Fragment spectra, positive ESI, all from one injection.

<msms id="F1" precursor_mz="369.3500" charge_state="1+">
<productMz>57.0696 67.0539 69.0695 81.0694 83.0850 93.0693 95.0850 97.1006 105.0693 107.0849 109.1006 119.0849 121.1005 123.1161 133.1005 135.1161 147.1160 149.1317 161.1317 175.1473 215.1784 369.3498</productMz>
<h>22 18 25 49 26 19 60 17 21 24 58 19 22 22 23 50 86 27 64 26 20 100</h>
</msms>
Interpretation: The ion is C27H45+. Likely class: Steroids and steroid derivatives. Confidence 1.00. RT 2.6 min.
Fragment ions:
- 57.0696: C4H9+
- 67.0539: C5H7+
- 69.0695: C5H9+
- 81.0694: C6H9+
- 83.0850: C6H11+
- 93.0693: C7H9+
- 95.0850: C7H11+
- 97.1006: C7H13+
- 105.0693: C8H9+
- 107.0849: C8H11+
- 109.1006: C8H13+
- 119.0849: C9H11+
- 121.1005: C9H13+
- 123.1161: C9H15+
- 133.1005: C10H13+
- 135.1161: C10H15+
- 147.1160: C11H15+
- 149.1317: C11H17+
- 161.1317: C12H17+
- 175.1473: C13H19+
- 215.1784: C16H23+
- 369.3498: C27H45+ (precursor)

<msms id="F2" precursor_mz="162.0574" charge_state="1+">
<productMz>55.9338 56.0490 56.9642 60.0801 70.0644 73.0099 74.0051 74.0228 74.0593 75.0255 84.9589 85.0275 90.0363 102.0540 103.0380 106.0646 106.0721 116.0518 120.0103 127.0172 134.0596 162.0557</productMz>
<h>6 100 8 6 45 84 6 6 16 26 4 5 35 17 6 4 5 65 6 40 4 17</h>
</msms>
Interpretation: The ion is C6H12NO2S+. Likely class: Carboxylic acids and derivatives. Confidence 0.99. RT 2.6 min.
Fragment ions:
- 56.0490: C3H6N+
- 60.0801: C3H10N+
- 70.0644: C4H8N+ (C2H4O2S lost)
- 73.0099: C3H5S+ (C3H7NO2 lost)
- 74.0051: C2H4NS+ (C4H8O2 lost)
- 74.0228: C2H4NO2+ (C4H8S lost)
- 74.0593: C3H8NO+ (C3H4OS lost)
- 75.0255: C3H7S+ (C3H5NO2 lost)
- 85.0275: C4H5O2+ (C2H7NS lost)
- 90.0363: C3H8NS+ (C3H4O2 lost)
- 102.0540: C4H8NO2+ (C2H4S lost)
- 116.0518: C5H10NS+ (CH2O2 lost)
- 120.0103: C3H6NO2S+ (C3H6 lost)
- 162.0557: C6H12NO2S+ (precursor)

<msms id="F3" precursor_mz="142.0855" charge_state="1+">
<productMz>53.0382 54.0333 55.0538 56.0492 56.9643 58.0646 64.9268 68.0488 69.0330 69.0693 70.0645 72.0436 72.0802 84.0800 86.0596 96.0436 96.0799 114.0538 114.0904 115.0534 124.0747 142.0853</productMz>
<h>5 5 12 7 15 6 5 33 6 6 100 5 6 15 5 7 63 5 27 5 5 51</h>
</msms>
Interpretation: The ion is C7H12NO2+. Possibly formed in the source. Confidence 0.99. RT 2.6 min.
Fragment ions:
- 53.0382: C4H5+ (C3H7NO2 lost)
- 54.0333: C3H4N+ (C4H8O2 lost)
- 55.0538: C4H7+ (C3H5NO2 lost)
- 56.0492: C3H6N+ (C4H6O2 lost)
- 58.0646: C3H8N+ (C4H4O2 lost)
- 68.0488: C4H6N+ (C3H6O2 lost)
- 69.0330: C4H5O+ (C3H7NO lost)
- 69.0693: C5H9+ (C2H3NO2 lost)
- 70.0645: C4H8N+ (C3H4O2 lost)
- 72.0436: C3H6NO+ (C4H6O lost)
- 72.0802: C4H10N+ (C3H2O2 lost)
- 84.0800: C5H10N+ (C2H2O2 lost)
- 86.0596: C4H8NO+ (C3H4O lost)
- 96.0436: C5H6NO+ (C2H6O lost)
- 96.0799: C6H10N+ (CH2O2 lost)
- 114.0538: C5H8NO2+ (C2H4 lost)
- 114.0904: C6H12NO+ (CO lost)
- 124.0747: C7H10NO+ (H2O lost)
- 142.0853: C7H12NO2+ (precursor)

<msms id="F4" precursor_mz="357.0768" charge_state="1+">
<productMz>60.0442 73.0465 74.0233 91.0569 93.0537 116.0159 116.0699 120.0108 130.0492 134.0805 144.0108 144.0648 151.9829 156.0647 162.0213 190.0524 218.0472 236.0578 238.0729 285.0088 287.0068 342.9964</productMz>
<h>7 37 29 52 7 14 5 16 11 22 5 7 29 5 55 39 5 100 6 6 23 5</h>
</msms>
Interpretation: C11H21N2O7S2+; most likely C11H20N2O7S2 as [M+H]+. No structure assigned. Confidence 0.96. RT 2.7 min.
Fragment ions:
- 60.0442: C2H6NO+
- 74.0233: C2H4NO2+
- 91.0569: C4H11S+
- 93.0537: C3H9O3+
- 116.0159: C4H6NOS+
- 116.0699: C5H10NO2+
- 120.0108: C3H6NO2S+
- 130.0492: C5H8NO3+
- 134.0805: C5H12NO3+
- 144.0108: C5H6NO2S+
- 144.0648: C6H10NO3+
- 151.9829: C3H6NO2S2+
- 156.0647: C7H10NO3+
- 162.0213: C5H8NO3S+
- 190.0524: C7H12NO3S+
- 218.0472: C8H12NO4S+
- 236.0578: C8H14NO5S+
- 238.0729: C8H16NO5S+

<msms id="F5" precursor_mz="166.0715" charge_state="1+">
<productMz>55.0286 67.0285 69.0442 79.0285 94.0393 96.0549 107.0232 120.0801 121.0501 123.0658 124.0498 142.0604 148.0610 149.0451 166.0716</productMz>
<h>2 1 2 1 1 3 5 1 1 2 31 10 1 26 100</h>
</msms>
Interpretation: [M+H]+, C6H7N5O, Cn1cnc2[nH]c(=N)nc(O)c21, 7-MeG [level 2]. Belongs to Organoheterocyclic compounds / Imidazopyrimidines. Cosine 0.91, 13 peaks. RT 2.7 min.
Fragment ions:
- 55.0286: C2H3N2+
- 67.0285: C3H3N2+ (C3H5N3O lost)
- 69.0442: C3H5N2+ (C3H3N3O lost)
- 79.0285: C4H3N2+ (C2H5N3O lost)
- 94.0393: C4H4N3+ (C2H4N2O lost)
- 96.0549: C4H6N3+ (C2H2N2O lost)
- 107.0232: C5H3N2O+ (CH5N3 lost)
- 121.0501: C5H5N4+ (CH3NO lost)
- 123.0658: C5H7N4+ (HNCO lost)
- 124.0498: C5H6N3O+ (CH2N2 lost)
- 148.0610: C6H6N5+ (H2O lost)
- 149.0451: C6H5N4O+ (NH3 lost)
- 166.0716: C6H8N5O+ (precursor)

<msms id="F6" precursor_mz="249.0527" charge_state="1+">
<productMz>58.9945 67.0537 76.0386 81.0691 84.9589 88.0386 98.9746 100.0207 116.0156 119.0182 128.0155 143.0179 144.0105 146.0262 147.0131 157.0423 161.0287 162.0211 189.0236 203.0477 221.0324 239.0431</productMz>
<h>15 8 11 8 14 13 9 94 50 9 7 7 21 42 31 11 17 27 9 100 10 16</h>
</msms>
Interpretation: C8H13N2O5S+; most likely C8H12N2O5S as [M+H]+. No structure assigned. Likely class: Carboxylic acids and derivatives. Confidence 0.95. RT 2.7 min.
Chance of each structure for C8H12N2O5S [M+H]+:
- CC1(C(=O)O)NC(C(=O)NCC(=O)O)CS1 (in silico) (17%)
- O=C(O)CNC(=O)C1CSCC(C(=O)O)N1 (in silico) (3%)
- not listed (80%)
Fragment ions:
- 58.9945: C2H3S+
- 67.0537: C5H7+
- 76.0386: C2H6NO2+
- 81.0691: C6H9+
- 88.0386: C3H6NO2+
- 98.9746: H3O4S+
- 100.0207: C4H6NS+
- 116.0156: C4H6NOS+
- 128.0155: C5H6NOS+
- 144.0105: C5H6NO2S+
- 146.0262: C5H8NO2S+
- 157.0423: C6H9N2OS+ (C2H4O4 lost)
- 162.0211: C5H8NO3S+ (C3H5NO2 lost)
- 203.0477: C7H11N2O3S+ (CH2O2 lost)

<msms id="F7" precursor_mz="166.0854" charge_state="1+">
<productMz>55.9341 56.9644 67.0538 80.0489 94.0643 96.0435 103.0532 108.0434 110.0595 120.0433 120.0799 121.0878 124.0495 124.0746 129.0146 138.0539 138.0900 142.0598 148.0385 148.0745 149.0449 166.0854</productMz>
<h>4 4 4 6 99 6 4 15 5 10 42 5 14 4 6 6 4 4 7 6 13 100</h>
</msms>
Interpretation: The ion is C9H12NO2+. Confidence 0.99. RT 2.8 min.
Fragment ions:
- 67.0538: C5H7+ (C4H5NO2 lost)
- 80.0489: C5H6N+ (C4H6O2 lost)
- 94.0643: C6H8N+ (C3H4O2 lost)
- 96.0435: C5H6NO+ (C4H6O lost)
- 108.0434: C6H6NO+ (C3H6O lost)
- 110.0595: C6H8NO+ (C3H4O lost)
- 120.0433: C7H6NO+ (C2H6O lost)
- 120.0799: C8H10N+ (CH2O2 lost)
- 124.0746: C7H10NO+ (C2H2O lost)
- 138.0539: C7H8NO2+ (C2H4 lost)
- 138.0900: C8H12NO+ (CO lost)
- 148.0745: C9H10NO+ (H2O lost)
- 166.0854: C9H12NO2+ (precursor)

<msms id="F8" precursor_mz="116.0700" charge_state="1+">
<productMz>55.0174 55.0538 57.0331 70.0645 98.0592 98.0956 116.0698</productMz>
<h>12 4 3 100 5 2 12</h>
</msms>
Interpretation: C5H10NO2+; most likely C5H9NO2 as [M+H]+. No structure assigned. Confidence 0.93. RT 2.9 min.
Chance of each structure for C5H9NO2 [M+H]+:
- Proline, O=C(O)C1CCCN1 (48%)
- 4-iminopentanoic acid, CC(=N)CCC(=O)O (6%)
- not listed (46%)
Fragment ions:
- 55.0174: C3H3O+ (C2H7NO lost)
- 70.0645: C4H8N+ (CH2O2 lost)
- 98.0592: C5H8NO+ (H2O lost)
- 116.0698: C5H10NO2+ (precursor)

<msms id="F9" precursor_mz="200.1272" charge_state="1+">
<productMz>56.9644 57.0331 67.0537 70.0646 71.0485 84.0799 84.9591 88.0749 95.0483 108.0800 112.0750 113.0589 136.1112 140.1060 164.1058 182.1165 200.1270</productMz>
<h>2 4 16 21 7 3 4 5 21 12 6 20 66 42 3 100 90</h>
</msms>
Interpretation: C10H18NO3+; most likely C10H17NO3 as [M+H]+. No structure assigned. Confidence 0.96. RT 2.9 min.
Fragment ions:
- 57.0331: C3H5O+
- 67.0537: C5H7+
- 70.0646: C4H8N+
- 71.0485: C4H7O+
- 88.0749: C4H10NO+
- 95.0483: C6H7O+
- 108.0800: C7H10N+ (C3H8O3 lost)
- 112.0750: C6H10NO+ (C4H8O2 lost)
- 113.0589: C6H9O2+ (C4H9NO lost)
- 136.1112: C9H14N+ (CH2O2 + H2O lost)
- 140.1060: C8H14NO+ (C2H4O2 lost)
- 182.1165: C10H16NO2+ (H2O lost)
- 200.1270: C10H18NO3+ (precursor)

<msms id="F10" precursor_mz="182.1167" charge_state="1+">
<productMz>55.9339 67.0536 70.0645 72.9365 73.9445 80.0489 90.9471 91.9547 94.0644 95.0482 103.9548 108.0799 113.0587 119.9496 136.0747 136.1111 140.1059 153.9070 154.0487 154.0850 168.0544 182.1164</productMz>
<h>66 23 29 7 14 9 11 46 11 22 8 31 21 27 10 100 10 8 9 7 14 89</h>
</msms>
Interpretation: The ion is C10H16NO2+. Confidence 0.99. RT 2.9 min.
Chance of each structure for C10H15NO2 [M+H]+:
- 1-(2,5-dihydropyrrol-1-yl)cyclopentane-1-carboxylic acid, O=C(O)C1(N2CC=CC2)CCCC1 (13%)
- not listed (87%)
Fragment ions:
- 67.0536: C5H7+
- 70.0645: C4H8N+
- 80.0489: C5H6N+
- 94.0644: C6H8N+ (C4H8O2 lost)
- 95.0482: C6H7O+ (C4H9NO lost)
- 108.0799: C7H10N+ (C3H6O2 lost)
- 113.0587: C6H9O2+ (C4H7N lost)
- 136.0747: C8H10NO+ (C2H6O lost)
- 136.1111: C9H14N+ (CH2O2 lost)
- 140.1059: C8H14NO+ (C2H2O lost)
- 154.0850: C8H12NO2+ (C2H4 lost)
- 182.1164: C10H16NO2+ (precursor)

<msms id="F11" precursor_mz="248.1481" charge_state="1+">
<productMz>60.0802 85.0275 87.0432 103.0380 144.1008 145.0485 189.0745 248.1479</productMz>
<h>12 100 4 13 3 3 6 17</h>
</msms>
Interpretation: [M+H]+ of CAR 4:0;O, C11H21NO5; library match, given at the level the spectrum supports. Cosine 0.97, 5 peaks. RT 2.9 min.
Fragment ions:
- 60.0802: C3H10N+
- 85.0275: C4H5O2+
- 103.0380: C4H7O3+
- 144.1008: C7H14NO2+
- 189.0745: C8H13O5+ (C3H9N lost)
- 248.1479: C11H22NO5+ (precursor)

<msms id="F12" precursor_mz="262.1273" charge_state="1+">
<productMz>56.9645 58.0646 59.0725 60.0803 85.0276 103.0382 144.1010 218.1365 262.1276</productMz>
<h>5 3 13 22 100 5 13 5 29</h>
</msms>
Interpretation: [M+H]+ of CAR 4:1;O2, C11H19NO6 (rule-based lipid annotation). RT 2.9 min.
Fragment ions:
- 60.0803: C3H10N+
- 85.0276: C4H5O2+
- 103.0382: C4H7O3+
- 144.1010: C7H14NO2+
- 218.1365: C10H20NO4+ (CO2 lost)
- 262.1276: C11H20NO6+ (precursor)

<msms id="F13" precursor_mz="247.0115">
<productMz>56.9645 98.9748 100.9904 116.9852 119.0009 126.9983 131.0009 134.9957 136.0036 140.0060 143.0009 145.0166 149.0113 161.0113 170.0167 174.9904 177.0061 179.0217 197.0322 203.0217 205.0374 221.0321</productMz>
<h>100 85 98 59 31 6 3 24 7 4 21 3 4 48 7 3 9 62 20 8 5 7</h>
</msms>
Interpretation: No annotation. RT 3.0 min.

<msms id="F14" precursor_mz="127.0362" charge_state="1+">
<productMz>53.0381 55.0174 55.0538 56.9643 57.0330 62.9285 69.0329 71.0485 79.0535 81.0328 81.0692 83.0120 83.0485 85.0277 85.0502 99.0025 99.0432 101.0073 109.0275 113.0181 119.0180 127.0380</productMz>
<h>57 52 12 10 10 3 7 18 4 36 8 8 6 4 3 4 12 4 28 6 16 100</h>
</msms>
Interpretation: The ion is C6H7O3+. Confidence 0.92. RT 3.0 min.
Fragment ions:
- 53.0381: C4H5+ (C2H2O3 lost)
- 55.0174: C3H3O+ (C3H4O2 lost)
- 55.0538: C4H7+ (C2O3 lost)
- 57.0330: C3H5O+ (C3H2O2 lost)
- 69.0329: C4H5O+ (C2H2O2 lost)
- 71.0485: C4H7O+ (C2O2 lost)
- 81.0328: C5H5O+ (CH2O2 lost)
- 83.0120: C4H3O2+ (C2H4O lost)
- 83.0485: C5H7O+ (CO2 lost)
- 85.0277: C4H5O2+ (C2H2O lost)
- 99.0432: C5H7O2+ (CO lost)
- 109.0275: C6H5O2+ (H2O lost)
- 127.0380: C6H7O3+ (precursor)

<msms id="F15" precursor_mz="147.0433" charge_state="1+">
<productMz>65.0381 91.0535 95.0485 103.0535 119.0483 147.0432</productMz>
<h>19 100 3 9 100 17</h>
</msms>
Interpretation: The ion is C9H7O2+. Confidence 1.00. RT 3.0 min.
Fragment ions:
- 65.0381: C5H5+ (C4H2O2 lost)
- 91.0535: C7H7+ (C2O2 lost)
- 103.0535: C8H7+ (CO2 lost)
- 119.0483: C8H7O+ (CO lost)
- 147.0432: C9H7O2+ (precursor)

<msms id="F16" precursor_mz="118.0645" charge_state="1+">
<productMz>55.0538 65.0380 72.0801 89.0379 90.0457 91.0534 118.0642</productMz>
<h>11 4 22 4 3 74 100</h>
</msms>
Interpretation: The ion is C8H8N+. Confidence 1.00. RT 3.0 min.
Fragment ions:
- 65.0380: C5H5+ (C3H3N lost)
- 89.0379: C7H5+ (CH3N lost)
- 91.0534: C7H7+ (HCN lost)
- 118.0642: C8H8N+ (precursor)

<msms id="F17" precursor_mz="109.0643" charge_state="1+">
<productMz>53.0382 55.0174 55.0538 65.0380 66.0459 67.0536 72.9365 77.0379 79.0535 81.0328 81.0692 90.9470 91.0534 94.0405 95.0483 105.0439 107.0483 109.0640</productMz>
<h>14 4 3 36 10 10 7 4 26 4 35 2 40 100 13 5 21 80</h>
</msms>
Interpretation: The ion is C7H9O+. Confidence 1.00. RT 3.0 min.
Fragment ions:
- 53.0382: C4H5+ (C3H4O lost)
- 65.0380: C5H5+ (C2H4O lost)
- 67.0536: C5H7+ (C2H2O lost)
- 77.0379: C6H5+ (CH4O lost)
- 79.0535: C6H7+ (CH2O lost)
- 81.0328: C5H5O+ (C2H4 lost)
- 81.0692: C6H9+ (CO lost)
- 91.0534: C7H7+ (H2O lost)
- 94.0405: C6H6O+•
- 95.0483: C6H7O+ (CH2 lost)
- 109.0640: C7H9O+ (precursor)

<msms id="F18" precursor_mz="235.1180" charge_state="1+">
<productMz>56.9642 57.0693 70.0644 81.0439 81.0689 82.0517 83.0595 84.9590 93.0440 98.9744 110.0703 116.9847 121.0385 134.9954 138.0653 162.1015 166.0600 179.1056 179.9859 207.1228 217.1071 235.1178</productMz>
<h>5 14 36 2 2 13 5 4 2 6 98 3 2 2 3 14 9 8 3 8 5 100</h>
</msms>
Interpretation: Level 2: Cyclo(his-pro) | C11H14N4O2 | [M+H]+ | O=C1NC(Cc2cnc[nH]2)C(=O)N2CCCC12. (Organic acids and derivatives / Carboxylic acids and derivatives). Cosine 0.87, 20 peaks. RT 3.1 min.
Fragment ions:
- 70.0644: C4H8N+
- 81.0439: C4H5N2+
- 83.0595: C4H7N2+
- 93.0440: C5H5N2+
- 110.0703: C5H8N3+
- 121.0385: C6H5N2O+
- 138.0653: C6H8N3O+ (C5H7NO lost)
- 162.1015: C9H12N3+ (C2H3NO2 lost)
- 166.0600: C7H8N3O2+ (C4H7N lost)
- 207.1228: C10H15N4O+ (CO lost)
- 217.1071: C11H13N4O+ (H2O lost)
- 235.1178: C11H15N4O2+ (precursor)

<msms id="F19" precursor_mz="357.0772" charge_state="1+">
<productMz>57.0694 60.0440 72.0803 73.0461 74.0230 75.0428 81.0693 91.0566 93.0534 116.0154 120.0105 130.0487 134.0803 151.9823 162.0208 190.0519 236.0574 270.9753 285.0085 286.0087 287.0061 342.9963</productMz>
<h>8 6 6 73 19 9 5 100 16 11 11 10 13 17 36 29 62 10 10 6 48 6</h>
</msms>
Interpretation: C11H21N2O7S2+; most likely C11H20N2O7S2 as [M+H]+. No structure assigned. Likely class: Carboxylic acids and derivatives. Confidence 0.97. RT 3.1 min.
Fragment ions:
- 57.0694: C4H9+
- 60.0440: C2H6NO+
- 72.0803: C4H10N+
- 74.0230: C2H4NO2+
- 75.0428: C3H7O2+
- 81.0693: C6H9+
- 91.0566: C4H11S+
- 93.0534: C3H9O3+
- 116.0154: C4H6NOS+
- 120.0105: C3H6NO2S+
- 130.0487: C5H8NO3+
- 134.0803: C5H12NO3+
- 162.0208: C5H8NO3S+
- 190.0519: C7H12NO3S+
- 236.0574: C8H14NO5S+
- 285.0085: C8H13O7S2+ (C3H8N2 lost)

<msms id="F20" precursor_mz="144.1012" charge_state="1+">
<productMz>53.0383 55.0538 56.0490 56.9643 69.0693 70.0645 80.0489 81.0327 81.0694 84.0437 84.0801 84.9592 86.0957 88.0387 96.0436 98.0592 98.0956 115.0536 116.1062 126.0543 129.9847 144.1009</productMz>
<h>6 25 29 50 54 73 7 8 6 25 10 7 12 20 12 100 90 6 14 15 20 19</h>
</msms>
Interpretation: The ion is C7H14NO2+. Confidence 0.99. RT 3.1 min.
Fragment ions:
- 53.0383: C4H5+ (C3H9NO2 lost)
- 55.0538: C4H7+ (C3H7NO2 lost)
- 56.0490: C3H6N+ (C4H8O2 lost)
- 69.0693: C5H9+ (C2H5NO2 lost)
- 70.0645: C4H8N+ (C3H6O2 lost)
- 80.0489: C5H6N+ (C2H8O2 lost)
- 81.0327: C5H5O+ (C2H9NO lost)
- 81.0694: C6H9+ (CH5NO2 lost)
- 84.0437: C4H6NO+ (C3H8O lost)
- 84.0801: C5H10N+ (C2H4O2 lost)
- 86.0957: C5H12N+ (C2H2O2 lost)
- 88.0387: C3H6NO2+ (C4H8 lost)
- 96.0436: C5H6NO+ (C2H8O lost)
- 98.0592: C5H8NO+ (C2H6O lost)
- 98.0956: C6H12N+ (CH2O2 lost)
- 116.1062: C6H14NO+ (CO lost)
- 144.1009: C7H14NO2+ (precursor)

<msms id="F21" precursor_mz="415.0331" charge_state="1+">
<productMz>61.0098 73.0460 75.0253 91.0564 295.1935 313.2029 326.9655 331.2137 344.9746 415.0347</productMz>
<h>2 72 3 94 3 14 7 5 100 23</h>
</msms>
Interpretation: Not annotated. RT 3.1 min.

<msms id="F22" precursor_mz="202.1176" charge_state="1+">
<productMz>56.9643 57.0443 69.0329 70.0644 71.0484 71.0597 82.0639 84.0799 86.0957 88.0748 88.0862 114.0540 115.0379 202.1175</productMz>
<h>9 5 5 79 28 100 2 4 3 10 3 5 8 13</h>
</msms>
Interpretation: C8H15N3O3, [M+H]+: 2-Oxo-5-(3,3-dimethylguanidine-1-yl)pentanoic acid or an isomer (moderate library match). CN(C)C(=N)NCCCC(=O)C(=O)O. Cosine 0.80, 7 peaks. RT 3.2 min.
Fragment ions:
- 69.0329: C4H5O+
- 70.0644: C4H8N+
- 71.0597: C3H7N2+
- 88.0862: C3H10N3+
- 114.0540: C5H8NO2+ (C3H8N2O lost)
- 115.0379: C5H7O3+ (C3H9N3 lost)
- 202.1175: C8H16N3O3+ (precursor)

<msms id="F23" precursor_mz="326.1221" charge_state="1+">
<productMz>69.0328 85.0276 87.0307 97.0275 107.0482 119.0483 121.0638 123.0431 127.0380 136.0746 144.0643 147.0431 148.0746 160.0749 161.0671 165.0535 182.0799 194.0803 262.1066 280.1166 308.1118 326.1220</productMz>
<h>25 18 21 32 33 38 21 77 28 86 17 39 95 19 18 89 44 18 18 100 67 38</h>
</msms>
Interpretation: The ion is C15H20NO7+. Likely class: Carboxylic acids and derivatives. Confidence 1.00. RT 3.3 min.
Fragment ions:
- 69.0328: C4H5O+
- 85.0276: C4H5O2+
- 97.0275: C5H5O2+
- 107.0482: C7H7O+
- 119.0483: C8H7O+
- 121.0638: C8H9O+
- 123.0431: C7H7O2+
- 127.0380: C6H7O3+
- 136.0746: C8H10NO+
- 144.0643: C6H10NO3+
- 147.0431: C9H7O2+
- 148.0746: C9H10NO+
- 160.0749: C10H10NO+
- 165.0535: C9H9O3+
- 182.0799: C9H12NO3+
- 194.0803: C10H12NO3+
- 280.1166: C14H18NO5+ (CH2O2 lost)
- 326.1220: C15H20NO7+ (precursor)

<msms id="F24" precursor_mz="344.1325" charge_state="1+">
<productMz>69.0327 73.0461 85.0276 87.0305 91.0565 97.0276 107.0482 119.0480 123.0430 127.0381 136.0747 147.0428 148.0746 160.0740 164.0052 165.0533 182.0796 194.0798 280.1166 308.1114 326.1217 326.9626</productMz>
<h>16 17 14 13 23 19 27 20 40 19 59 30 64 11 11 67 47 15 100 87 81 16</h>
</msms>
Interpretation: The ion is C15H22NO8+. Likely class: Carboxylic acids and derivatives. Confidence 1.00. RT 3.3 min.
Fragment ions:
- 69.0327: C4H5O+
- 85.0276: C4H5O2+
- 97.0276: C5H5O2+
- 107.0482: C7H7O+
- 119.0480: C8H7O+
- 123.0430: C7H7O2+
- 127.0381: C6H7O3+
- 136.0747: C8H10NO+
- 147.0428: C9H7O2+
- 148.0746: C9H10NO+
- 160.0740: C10H10NO+
- 165.0533: C9H9O3+
- 182.0796: C9H12NO3+
- 194.0798: C10H12NO3+
- 280.1166: C14H18NO5+ (CH2O2 + H2O lost)
- 308.1114: C15H18NO6+ (2 H2O lost)
- 326.1217: C15H20NO7+ (H2O lost)

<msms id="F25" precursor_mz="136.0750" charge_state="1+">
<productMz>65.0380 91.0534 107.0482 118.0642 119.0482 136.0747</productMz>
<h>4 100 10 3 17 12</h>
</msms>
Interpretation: The ion is C8H10NO+. Likely class: Phenols. Possibly formed in the source. Confidence 1.00. RT 3.4 min.
Fragment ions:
- 65.0380: C5H5+ (C3H5NO lost)
- 91.0534: C7H7+ (CH3NO lost)
- 107.0482: C7H7O+ (CH3N lost)
- 119.0482: C8H7O+ (NH3 lost)
- 136.0747: C8H10NO+ (precursor)

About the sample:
Sample origin: Homo sapiens
Instrument: Orbitrap Fusion Lumos
Method: C18 HSS T3, positive mode
Material: plasma (NIST SRM 1950)
Extract: cold ethanol protein precipitation
Data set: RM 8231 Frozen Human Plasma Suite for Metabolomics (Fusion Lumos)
